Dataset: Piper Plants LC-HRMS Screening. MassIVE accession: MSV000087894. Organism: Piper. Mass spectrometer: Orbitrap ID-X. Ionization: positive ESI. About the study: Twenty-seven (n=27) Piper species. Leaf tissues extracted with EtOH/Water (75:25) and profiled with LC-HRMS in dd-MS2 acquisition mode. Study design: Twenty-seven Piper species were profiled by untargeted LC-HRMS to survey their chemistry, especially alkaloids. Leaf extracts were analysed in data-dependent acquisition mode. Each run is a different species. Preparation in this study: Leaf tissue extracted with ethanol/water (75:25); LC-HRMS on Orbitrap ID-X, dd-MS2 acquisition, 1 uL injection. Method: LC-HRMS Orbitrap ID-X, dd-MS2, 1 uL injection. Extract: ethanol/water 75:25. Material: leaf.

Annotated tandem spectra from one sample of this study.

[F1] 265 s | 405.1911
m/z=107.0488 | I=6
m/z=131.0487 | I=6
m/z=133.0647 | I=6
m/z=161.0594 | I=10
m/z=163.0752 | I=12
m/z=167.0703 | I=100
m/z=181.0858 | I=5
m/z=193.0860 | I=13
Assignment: Ion formula C22H29O7+; adduct and structure open.
Fragment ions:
  107.0488: C7H7O+
  131.0487: C9H7O+
  133.0647: C9H9O+
  161.0594: C10H9O2+
  163.0752: C10H11O2+
  167.0703: C9H11O3+
  181.0858: C10H13O3+
  193.0860: C11H13O3+

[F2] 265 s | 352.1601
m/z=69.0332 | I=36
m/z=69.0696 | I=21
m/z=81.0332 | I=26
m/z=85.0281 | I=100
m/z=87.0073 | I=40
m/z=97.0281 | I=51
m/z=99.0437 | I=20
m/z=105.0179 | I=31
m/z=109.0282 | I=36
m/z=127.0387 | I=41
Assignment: C14H26NO9+; most likely C14H22O9 as [M+NH4]+. No structure assigned.
Possible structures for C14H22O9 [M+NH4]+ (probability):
  CC(C)=CCOC1OC(COC(=O)CC(=O)O)C(O)C(O)C1O (in silico) 0.10
  C=CC(C)(C)OC1OC(COC(=O)CC(=O)O)C(O)C(O)C1O (in silico) 0.04
  not listed 0.86
Fragment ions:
  69.0332: C4H5O+
  69.0696: C5H9+
  81.0332: C5H5O+
  85.0281: C4H5O2+
  87.0073: C3H3O3+
  97.0281: C5H5O2+
  99.0437: C5H7O2+
  105.0179: C3H5O4+
  109.0282: C6H5O2+
  127.0387: C6H7O3+

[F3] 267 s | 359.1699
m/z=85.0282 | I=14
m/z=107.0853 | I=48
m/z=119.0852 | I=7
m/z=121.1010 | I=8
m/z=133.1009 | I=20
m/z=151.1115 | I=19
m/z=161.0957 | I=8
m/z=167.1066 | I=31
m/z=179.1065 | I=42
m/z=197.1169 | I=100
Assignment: C17H27O8+; most likely C17H26O8 as [M+H]+. No structure assigned.
Fragment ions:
  85.0282: C4H5O2+
  107.0853: C8H11+
  119.0852: C9H11+
  121.1010: C9H13+
  133.1009: C10H13+
  151.1115: C10H15O+
  161.0957: C11H13O+
  167.1066: C10H15O2+
  179.1065: C11H15O2+
  197.1169: C11H17O3+

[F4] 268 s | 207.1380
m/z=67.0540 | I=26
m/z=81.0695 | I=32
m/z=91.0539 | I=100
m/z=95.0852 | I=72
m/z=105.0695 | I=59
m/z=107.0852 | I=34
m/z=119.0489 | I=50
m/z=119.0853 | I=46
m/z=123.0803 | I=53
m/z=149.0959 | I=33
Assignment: Ion formula C13H19O2+; adduct and structure open.
Fragment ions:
  67.0540: C5H7+
  81.0695: C6H9+
  91.0539: C7H7+
  95.0852: C7H11+
  105.0695: C8H9+
  107.0852: C8H11+
  119.0489: C8H7O+
  119.0853: C9H11+
  123.0803: C8H11O+
  149.0959: C10H13O+

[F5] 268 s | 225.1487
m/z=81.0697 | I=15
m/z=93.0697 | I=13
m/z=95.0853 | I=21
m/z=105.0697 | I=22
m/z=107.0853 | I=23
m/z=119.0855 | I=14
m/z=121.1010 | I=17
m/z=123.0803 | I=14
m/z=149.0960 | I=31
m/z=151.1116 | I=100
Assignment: C13H21O3+; most likely C13H20O3 as [M+H]+. No structure assigned.
Fragment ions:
  81.0697: C6H9+
  93.0697: C7H9+
  95.0853: C7H11+
  105.0697: C8H9+
  107.0853: C8H11+
  119.0855: C9H11+
  121.1010: C9H13+
  123.0803: C8H11O+
  149.0960: C10H13O+
  151.1116: C10H15O+

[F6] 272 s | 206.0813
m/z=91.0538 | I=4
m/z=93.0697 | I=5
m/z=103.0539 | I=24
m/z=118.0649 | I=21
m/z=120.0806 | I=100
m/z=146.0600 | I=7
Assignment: Ion formula C11H12NO3+; adduct and structure open.
Possible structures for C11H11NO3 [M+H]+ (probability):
  3-(2,3-dihydroindol-1-yl)-3-oxopropanoic acid, O=C(O)CC(=O)N1CCc2ccccc21 0.12
  O=C(O)CC(=O)NC=Cc1ccccc1 (in silico) 0.03
  not listed 0.85
Fragment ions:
  91.0538: C7H7+
  93.0697: C7H9+
  103.0539: C8H7+
  118.0649: C8H8N+
  120.0806: C8H10N+
  146.0600: C9H8NO+

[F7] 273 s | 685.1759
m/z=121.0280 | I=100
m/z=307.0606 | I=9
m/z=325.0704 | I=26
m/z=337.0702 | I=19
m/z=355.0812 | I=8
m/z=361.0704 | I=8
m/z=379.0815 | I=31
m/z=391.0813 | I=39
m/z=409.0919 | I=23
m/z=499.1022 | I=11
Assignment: C33H33O16+; most likely C33H32O16 as [M+H]+. No structure assigned. Class: Flavonoids.
Possible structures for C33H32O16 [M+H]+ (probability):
  O=C(OC1C(c2c(O)c(C3OCC(O)C(O)C3O)c(O)c3c(=O)cc(-c4ccc(O)cc4)oc23)OC(CO)C(O)C1O)c1ccc(O)cc1 (in silico) 0.08
  O=C(OC1C(c2c(O)c(C3OCC(O)C(O)C3O)c3oc(-c4ccc(O)cc4)cc(=O)c3c2O)OC(CO)C(O)C1O)c1ccc(O)cc1 (in silico) 0.04
  not listed 0.88
Fragment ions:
  121.0280: C7H5O2+
  307.0606: C18H11O5+
  325.0704: C18H13O6+
  337.0702: C19H13O6+
  355.0812: C19H15O7+
  361.0704: C21H13O6+
  379.0815: C21H15O7+
  391.0813: C22H15O7+
  409.0919: C22H17O8+

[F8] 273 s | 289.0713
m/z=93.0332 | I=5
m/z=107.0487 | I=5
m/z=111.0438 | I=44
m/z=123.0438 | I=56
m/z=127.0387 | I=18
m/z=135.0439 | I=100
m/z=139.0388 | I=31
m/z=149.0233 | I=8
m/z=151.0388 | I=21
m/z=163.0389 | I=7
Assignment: C15H13O6+; most likely C15H12O6 as [M+H]+. No structure assigned.
Possible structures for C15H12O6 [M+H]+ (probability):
  2-(3,4-dihydroxyphenyl)-2H-chromene-3,5,7-triol, OC1=Cc2c(O)cc(O)cc2OC1c1ccc(O)c(O)c1 0.12
  Oc1ccc2c(c1)OC1c3c(O)cc(O)cc3OC2C1O 0.06
  2-(2,6-dihydroxyphenyl)-5,7-dihydroxy-4H-chromen-3-one, O=C1Cc2c(O)cc(O)cc2OC1c1c(O)cccc1O 0.05
  not listed 0.77
Fragment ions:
  93.0332: C6H5O+
  107.0487: C7H7O+
  111.0438: C6H7O2+
  123.0438: C7H7O2+
  127.0387: C6H7O3+
  135.0439: C8H7O2+
  139.0388: C7H7O3+
  149.0233: C8H5O3+
  151.0388: C8H7O3+
  163.0389: C9H7O3+

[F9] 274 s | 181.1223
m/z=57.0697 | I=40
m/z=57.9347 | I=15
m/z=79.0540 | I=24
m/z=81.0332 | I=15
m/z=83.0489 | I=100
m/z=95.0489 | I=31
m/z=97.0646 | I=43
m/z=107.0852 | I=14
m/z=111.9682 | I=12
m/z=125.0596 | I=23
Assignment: Ion formula C11H17O2+; adduct and structure open.
Fragment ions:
  57.0697: C4H9+
  79.0540: C6H7+
  81.0332: C5H5O+
  83.0489: C5H7O+
  95.0489: C6H7O+
  97.0646: C6H9O+
  107.0852: C8H11+
  125.0596: C7H9O2+

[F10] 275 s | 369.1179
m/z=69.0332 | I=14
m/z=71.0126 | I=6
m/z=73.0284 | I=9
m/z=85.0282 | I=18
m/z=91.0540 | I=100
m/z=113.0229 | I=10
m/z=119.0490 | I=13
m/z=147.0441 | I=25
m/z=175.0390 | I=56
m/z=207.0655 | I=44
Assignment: Ion formula C17H21O9+; adduct and structure open.
Fragment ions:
  69.0332: C4H5O+
  71.0126: C3H3O2+
  73.0284: C3H5O2+
  85.0282: C4H5O2+
  91.0540: C7H7+
  113.0229: C5H5O3+
  119.0490: C8H7O+
  147.0441: C9H7O2+
  175.0390: C10H7O3+
  207.0655: C11H11O4+

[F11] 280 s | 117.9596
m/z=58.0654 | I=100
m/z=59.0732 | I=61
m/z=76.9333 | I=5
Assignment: Not annotated.

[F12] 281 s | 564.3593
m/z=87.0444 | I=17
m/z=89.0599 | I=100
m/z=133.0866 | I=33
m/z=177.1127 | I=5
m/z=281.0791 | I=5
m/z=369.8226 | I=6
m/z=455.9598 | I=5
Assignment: C24H50O13, seen as [M+NH4]+; assigned to dodecaethylene glycol, OCCOCCOCCOCCOCCOCCOCCOCCOCCOCCOCCOCCO. Class: Organooxygen compounds.
Possible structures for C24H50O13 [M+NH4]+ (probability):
  dodecaethylene glycol, OCCOCCOCCOCCOCCOCCOCCOCCOCCOCCOCCOCCO 0.95
  not listed 0.05
Fragment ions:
  87.0444: C4H7O2+
  89.0599: C4H9O2+ (piece *CCOCCO)
  133.0866: C6H13O3+ (piece *CCOCCOCCO)
  177.1127: C8H17O4+ (piece *CCOCCOCCOCCO)

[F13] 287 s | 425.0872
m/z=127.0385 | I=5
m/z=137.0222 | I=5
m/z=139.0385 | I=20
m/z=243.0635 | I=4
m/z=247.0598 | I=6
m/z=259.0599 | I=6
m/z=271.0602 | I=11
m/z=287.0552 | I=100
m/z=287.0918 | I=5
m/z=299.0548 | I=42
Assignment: Ion formula C22H17O9+; adduct and structure open.
Fragment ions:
  127.0385: C6H7O3+
  137.0222: C7H5O3+
  139.0385: C7H7O3+
  247.0598: C13H11O5+
  259.0599: C14H11O5+
  271.0602: C15H11O5+
  287.0552: C15H11O6+
  299.0548: C16H11O6+

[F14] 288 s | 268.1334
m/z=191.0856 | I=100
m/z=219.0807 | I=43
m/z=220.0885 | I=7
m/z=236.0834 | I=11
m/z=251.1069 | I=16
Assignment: Ion formula C17H18NO2+; adduct and structure open. Class: Aporphines.
Fragment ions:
  191.0856: C15H11+
  219.0807: C16H11O+
  236.0834: C16H12O2+•
  251.1069: C17H15O2+

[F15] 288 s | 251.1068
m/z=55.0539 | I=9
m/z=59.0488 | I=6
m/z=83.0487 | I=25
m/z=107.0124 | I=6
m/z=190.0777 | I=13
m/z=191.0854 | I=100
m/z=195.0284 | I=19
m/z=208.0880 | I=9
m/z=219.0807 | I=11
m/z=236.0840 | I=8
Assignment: Ion formula C17H15O2+; adduct and structure open. Another ion of the same compound would help confirm this.
Fragment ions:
  55.0539: C4H7+
  59.0488: C3H7O+
  83.0487: C5H7O+
  190.0777: C15H10+•
  191.0854: C15H11+
  219.0807: C16H11O+

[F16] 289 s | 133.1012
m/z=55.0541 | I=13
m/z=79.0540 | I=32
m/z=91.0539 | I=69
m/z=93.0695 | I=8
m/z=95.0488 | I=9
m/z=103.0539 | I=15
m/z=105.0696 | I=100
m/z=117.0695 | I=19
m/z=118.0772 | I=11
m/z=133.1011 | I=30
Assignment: Ion formula C10H13+; adduct and structure open. Class: Benzene and substituted derivatives.
Fragment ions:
  55.0541: C4H7+
  79.0540: C6H7+
  91.0539: C7H7+
  93.0695: C7H9+
  103.0539: C8H7+
  105.0696: C8H9+
  117.0695: C9H9+
  118.0772: C9H10+•
  133.1011: C10H13+ (precursor)

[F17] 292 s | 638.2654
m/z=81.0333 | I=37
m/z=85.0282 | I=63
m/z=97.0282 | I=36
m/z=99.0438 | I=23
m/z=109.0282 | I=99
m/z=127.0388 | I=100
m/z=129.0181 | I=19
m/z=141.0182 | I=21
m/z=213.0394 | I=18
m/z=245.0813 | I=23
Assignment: C27H44NO16+; most likely C27H40O16 as [M+NH4]+. No structure assigned.
Fragment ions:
  81.0333: C5H5O+
  85.0282: C4H5O2+
  97.0282: C5H5O2+
  99.0438: C5H7O2+
  109.0282: C6H5O2+
  127.0388: C6H7O3+
  129.0181: C5H5O4+
  141.0182: C6H5O4+
  213.0394: C9H9O6+
  245.0813: C14H13O4+

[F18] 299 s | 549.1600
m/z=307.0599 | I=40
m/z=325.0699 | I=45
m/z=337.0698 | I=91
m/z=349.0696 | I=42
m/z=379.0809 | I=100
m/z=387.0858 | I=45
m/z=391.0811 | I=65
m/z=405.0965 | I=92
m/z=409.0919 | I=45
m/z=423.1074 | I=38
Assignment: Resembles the [M+H]+ spectrum of Isoschaftoside (O=c1cc(-c2ccc(O)cc2)oc2c(C3OC(CO)C(O)C(O)C3O)c(O)c(C3OCC(O)C(O)C3O)c(O)c12, m/z 565.1552); the precursor differs by -O. (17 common, 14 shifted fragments) That gives C26H28O13 ([M+H]+). Reads as one oxygen fewer (a deoxy form). The link is tentative.
Fragment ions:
  307.0599: C18H11O5+
  325.0699: C18H13O6+
  337.0698: C19H13O6+
  387.0858: C23H15O6+
  405.0965: C23H17O7+
  423.1074: C23H19O8+

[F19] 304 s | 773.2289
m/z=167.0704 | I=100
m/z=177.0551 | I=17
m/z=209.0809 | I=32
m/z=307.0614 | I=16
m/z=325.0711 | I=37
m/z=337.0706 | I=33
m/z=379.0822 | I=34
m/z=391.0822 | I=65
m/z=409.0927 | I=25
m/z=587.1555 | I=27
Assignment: C37H41O18+; most likely C37H40O18 as [M+H]+. No structure assigned. Class: Flavonoids.
Possible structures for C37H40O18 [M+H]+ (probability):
  COc1cc(CCC(=O)OC2C(c3c(O)c(C4OC(CO)C(O)C(O)C4O)c(O)c4c(=O)cc(-c5ccc(O)cc5)oc34)OCC(O)C2O)cc(OC)c1O (in silico) 0.10
  COc1cc(CCC(=O)OC2C(c3c(O)c(C4OC(CO)C(O)C(O)C4O)c4oc(-c5ccc(O)cc5)cc(=O)c4c3O)OCC(O)C2O)cc(OC)c1O (in silico) 0.03
  not listed 0.87
Fragment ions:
  167.0704: C9H11O3+
  177.0551: C10H9O3+
  209.0809: C11H13O4+
  325.0711: C18H13O6+
  337.0706: C19H13O6+

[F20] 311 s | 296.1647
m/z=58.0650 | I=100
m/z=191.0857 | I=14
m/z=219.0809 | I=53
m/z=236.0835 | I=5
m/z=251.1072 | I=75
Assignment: C19H22NO2+; most likely C19H22NO2 as [M]+. No structure assigned. Class: Aporphines.
Possible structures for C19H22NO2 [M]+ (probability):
  COc1ccc2c(c1O)-c1cccc3c1C(C2)[N+](C)(C)CC3 0.14
  COc1cc2c3c(c1O)-c1ccccc1CC3[N+](C)(C)CC2 (in silico) 0.12
  Annonamine, COc1c(O)cc2c3c1-c1ccccc1CC3[N+](C)(C)CC2 0.08
  not listed 0.66
Fragment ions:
  58.0650: C3H8N+
  191.0857: C15H11+
  219.0809: C16H11O+
  251.1072: C17H15O2+

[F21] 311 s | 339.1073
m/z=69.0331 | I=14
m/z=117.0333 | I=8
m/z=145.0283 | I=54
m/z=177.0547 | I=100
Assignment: Ion formula C16H19O8+; adduct and structure open. Class: Cinnamic acids and derivatives.
Fragment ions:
  69.0331: C4H5O+
  117.0333: C8H5O+
  145.0283: C9H5O2+
  177.0547: C10H9O3+

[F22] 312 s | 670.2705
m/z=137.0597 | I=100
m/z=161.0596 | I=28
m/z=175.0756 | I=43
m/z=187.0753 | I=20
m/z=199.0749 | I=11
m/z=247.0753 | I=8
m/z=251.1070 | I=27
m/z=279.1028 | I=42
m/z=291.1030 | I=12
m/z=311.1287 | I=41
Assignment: Ion formula C31H44NO15+; adduct and structure open. Class: 2-arylbenzofuran flavonoids.
Fragment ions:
  137.0597: C8H9O2+
  161.0596: C10H9O2+
  175.0756: C11H11O2+
  187.0753: C12H11O2+
  199.0749: C13H11O2+
  247.0753: C17H11O2+
  251.1070: C17H15O2+
  279.1028: C21H13N+•
  291.1030: C22H13N+•

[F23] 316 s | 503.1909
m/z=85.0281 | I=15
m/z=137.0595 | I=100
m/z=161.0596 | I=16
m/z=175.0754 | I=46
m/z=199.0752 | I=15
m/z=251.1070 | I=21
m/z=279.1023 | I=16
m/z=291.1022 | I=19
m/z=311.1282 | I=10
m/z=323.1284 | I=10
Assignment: Ion formula C26H31O10+; adduct and structure open.
Fragment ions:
  85.0281: C4H5O2+
  137.0595: C8H9O2+
  161.0596: C10H9O2+
  175.0754: C11H11O2+
  199.0752: C13H11O2+
  251.1070: C17H15O2+
  311.1282: C19H19O4+
  323.1284: C20H19O4+

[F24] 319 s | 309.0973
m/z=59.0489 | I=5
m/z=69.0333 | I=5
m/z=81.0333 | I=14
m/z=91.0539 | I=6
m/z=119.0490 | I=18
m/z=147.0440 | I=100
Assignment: Ion formula C15H17O7+; adduct and structure open. Class: Cinnamic acids and derivatives.
Fragment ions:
  59.0489: C3H7O+
  69.0333: C4H5O+
  81.0333: C5H5O+
  91.0539: C7H7+
  119.0490: C8H7O+
  147.0440: C9H7O2+

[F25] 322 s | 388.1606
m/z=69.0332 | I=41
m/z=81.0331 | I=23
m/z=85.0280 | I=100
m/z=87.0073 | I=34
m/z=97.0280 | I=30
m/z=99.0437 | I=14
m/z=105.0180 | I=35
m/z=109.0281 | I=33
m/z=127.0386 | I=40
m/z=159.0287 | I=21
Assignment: C17H26NO9+; most likely C17H22O9 as [M+NH4]+. No structure assigned.
Possible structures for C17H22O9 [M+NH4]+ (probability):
  O=C(O)CC(=O)OCC1OC(OCCc2ccccc2)C(O)C(O)C1O (in silico) 0.15
  not listed 0.85
Fragment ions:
  69.0332: C4H5O+
  81.0331: C5H5O+
  85.0280: C4H5O2+
  87.0073: C3H3O3+
  97.0280: C5H5O2+
  99.0437: C5H7O2+
  105.0180: C3H5O4+
  109.0281: C6H5O2+
  127.0386: C6H7O3+
  159.0287: C6H7O5+

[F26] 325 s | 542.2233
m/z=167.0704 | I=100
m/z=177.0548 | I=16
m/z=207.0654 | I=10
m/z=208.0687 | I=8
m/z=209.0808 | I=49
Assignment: C25H36NO12+; most likely C25H32O12 as [M+NH4]+. No structure assigned.
Fragment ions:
  167.0704: C9H11O3+
  177.0548: C10H9O3+
  207.0654: C11H11O4+
  209.0808: C11H13O4+

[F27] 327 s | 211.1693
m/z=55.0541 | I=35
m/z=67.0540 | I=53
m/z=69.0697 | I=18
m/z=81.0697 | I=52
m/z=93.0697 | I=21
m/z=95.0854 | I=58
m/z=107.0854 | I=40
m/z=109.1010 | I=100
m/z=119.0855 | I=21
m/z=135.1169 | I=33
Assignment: Ion formula C13H23O2+; adduct and structure open.
Fragment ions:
  55.0541: C4H7+
  67.0540: C5H7+
  69.0697: C5H9+
  81.0697: C6H9+
  93.0697: C7H9+
  95.0854: C7H11+
  107.0854: C8H11+
  109.1010: C8H13+
  135.1169: C10H15+

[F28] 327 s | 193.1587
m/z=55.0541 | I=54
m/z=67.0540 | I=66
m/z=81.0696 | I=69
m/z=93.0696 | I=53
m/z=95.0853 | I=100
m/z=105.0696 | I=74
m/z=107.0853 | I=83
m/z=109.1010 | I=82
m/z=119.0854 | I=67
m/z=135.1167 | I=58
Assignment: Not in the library, but it fragments like b-Caryophyllene oxide (C=C1CCC2OC2(C)CCC2C1CC2(C)C) offset by -28.0313 = -C2H4. (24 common, 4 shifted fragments) That gives C13H20O ([M+H]+). The formula is firmer than the structure.
Fragment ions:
  55.0541: C4H7+
  67.0540: C5H7+
  81.0696: C6H9+
  93.0696: C7H9+
  95.0853: C7H11+
  105.0696: C8H9+
  107.0853: C8H11+
  109.1010: C8H13+
  119.0854: C9H11+
  135.1167: C10H15+

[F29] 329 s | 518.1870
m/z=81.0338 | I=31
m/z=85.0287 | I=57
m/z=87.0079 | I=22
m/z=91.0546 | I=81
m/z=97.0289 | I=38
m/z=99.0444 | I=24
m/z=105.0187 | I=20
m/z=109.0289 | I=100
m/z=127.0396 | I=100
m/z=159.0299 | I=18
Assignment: C22H32NO13+; most likely C22H28O13 as [M+NH4]+. No structure assigned.
Fragment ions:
  81.0338: C5H5O+
  85.0287: C4H5O2+
  87.0079: C3H3O3+
  91.0546: C7H7+
  97.0289: C5H5O2+
  99.0444: C5H7O2+
  105.0187: C3H5O4+
  109.0289: C6H5O2+
  127.0396: C6H7O3+

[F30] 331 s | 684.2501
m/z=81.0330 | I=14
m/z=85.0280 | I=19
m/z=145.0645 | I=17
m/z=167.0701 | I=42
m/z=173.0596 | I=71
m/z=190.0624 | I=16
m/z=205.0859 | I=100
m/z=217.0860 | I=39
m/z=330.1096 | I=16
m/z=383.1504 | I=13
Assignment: C31H42NO16+; most likely C31H38O16 as [M+NH4]+. No structure assigned. Class: Lignan glycosides.
Possible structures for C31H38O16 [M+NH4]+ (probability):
  COc1cc(C2OCC3C(c4cc(OC)c(OC5OC(COC(=O)CC(=O)O)C(O)C(O)C5O)c(OC)c4)OCC23)cc(OC)c1O (in silico) 0.21
  not listed 0.79
Fragment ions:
  81.0330: C5H5O+
  85.0280: C4H5O2+
  145.0645: C10H9O+
  167.0701: C9H11O3+
  173.0596: C11H9O2+
  190.0624: C11H10O3+•
  205.0859: C12H13O3+
  217.0860: C13H13O3+
  330.1096: C18H18O6+•

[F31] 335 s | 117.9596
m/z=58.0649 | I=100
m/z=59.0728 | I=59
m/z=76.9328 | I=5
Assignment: Not annotated.

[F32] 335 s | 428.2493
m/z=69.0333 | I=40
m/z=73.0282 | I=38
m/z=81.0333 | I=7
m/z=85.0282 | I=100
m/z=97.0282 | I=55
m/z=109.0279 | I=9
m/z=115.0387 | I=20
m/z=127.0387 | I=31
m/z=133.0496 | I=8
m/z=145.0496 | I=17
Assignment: C18H38NO10+; most likely C18H34O10 as [M+NH4]+. No structure assigned. Class: Fatty Acyls.
Possible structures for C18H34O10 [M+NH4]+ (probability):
  CCCCCCCOC1OC(COC2OCC(O)C(O)C2O)C(O)C(O)C1O (in silico) 0.20
  not listed 0.80
Fragment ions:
  69.0333: C4H5O+
  73.0282: C3H5O2+
  81.0333: C5H5O+
  85.0282: C4H5O2+
  97.0282: C5H5O2+
  109.0279: C6H5O2+
  115.0387: C5H7O3+
  127.0387: C6H7O3+
  133.0496: C5H9O4+
  145.0496: C6H9O4+

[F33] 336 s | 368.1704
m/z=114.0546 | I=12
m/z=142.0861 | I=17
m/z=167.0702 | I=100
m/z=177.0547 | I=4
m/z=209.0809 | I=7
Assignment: Ion formula C18H26NO7+; adduct and structure open.
Fragment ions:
  114.0546: C5H8NO2+
  142.0861: C7H12NO2+
  167.0702: C9H11O3+
  177.0547: C10H9O3+
  209.0809: C11H13O4+

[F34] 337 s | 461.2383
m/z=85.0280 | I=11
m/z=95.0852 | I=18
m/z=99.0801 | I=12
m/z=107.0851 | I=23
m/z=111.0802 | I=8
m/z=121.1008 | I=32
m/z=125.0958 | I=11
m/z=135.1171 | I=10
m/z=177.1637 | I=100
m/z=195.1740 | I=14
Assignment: Ion formula C22H37O10+; adduct and structure open.
Fragment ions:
  85.0280: C4H5O2+
  95.0852: C7H11+
  99.0801: C6H11O+
  107.0851: C8H11+
  111.0802: C7H11O+
  121.1008: C9H13+
  125.0958: C8H13O+
  135.1171: C10H15+
  177.1637: C13H21+
  195.1740: C13H23O+

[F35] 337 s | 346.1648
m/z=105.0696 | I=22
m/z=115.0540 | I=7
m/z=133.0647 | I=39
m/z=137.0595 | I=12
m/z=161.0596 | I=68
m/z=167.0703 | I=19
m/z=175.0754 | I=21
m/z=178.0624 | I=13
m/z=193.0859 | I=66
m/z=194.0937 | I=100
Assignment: Ion formula C19H24NO5+; adduct and structure open.
Fragment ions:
  105.0696: C8H9+
  115.0540: C9H7+
  133.0647: C9H9O+
  137.0595: C8H9O2+
  161.0596: C10H9O2+
  167.0703: C9H11O3+
  175.0754: C11H11O2+
  178.0624: C10H10O3+•
  193.0859: C11H13O3+
  194.0937: C11H14O3+•

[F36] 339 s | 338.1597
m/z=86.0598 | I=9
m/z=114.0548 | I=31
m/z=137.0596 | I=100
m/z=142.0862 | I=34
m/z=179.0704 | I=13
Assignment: Ion formula C17H24NO6+; adduct and structure open.
Fragment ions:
  86.0598: C4H8NO+
  114.0548: C5H8NO2+
  137.0596: C8H9O2+
  142.0862: C7H12NO2+
  179.0704: C10H11O3+

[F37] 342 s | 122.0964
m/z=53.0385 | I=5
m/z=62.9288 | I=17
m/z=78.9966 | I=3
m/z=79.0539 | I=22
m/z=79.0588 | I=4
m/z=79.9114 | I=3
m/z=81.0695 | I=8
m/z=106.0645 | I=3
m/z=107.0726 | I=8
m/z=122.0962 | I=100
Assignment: Ion formula C8H12N+; adduct and structure open. Class: Pyridines and derivatives.
Fragment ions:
  53.0385: C4H5+
  79.0539: C6H7+
  81.0695: C6H9+
  106.0645: C7H8N+
  107.0726: C7H9N+•
  122.0962: C8H12N+ (precursor)

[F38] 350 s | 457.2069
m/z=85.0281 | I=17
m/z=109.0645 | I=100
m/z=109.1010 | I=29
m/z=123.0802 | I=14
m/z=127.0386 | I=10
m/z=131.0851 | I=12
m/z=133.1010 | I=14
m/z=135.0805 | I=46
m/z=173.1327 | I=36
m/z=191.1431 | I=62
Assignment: Ion formula C22H33O10+; adduct and structure open.
Fragment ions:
  85.0281: C4H5O2+
  109.0645: C7H9O+
  109.1010: C8H13+
  123.0802: C8H11O+
  127.0386: C6H7O3+
  131.0851: C10H11+
  133.1010: C10H13+
  135.0805: C9H11O+
  173.1327: C13H17+
  191.1431: C13H19O+
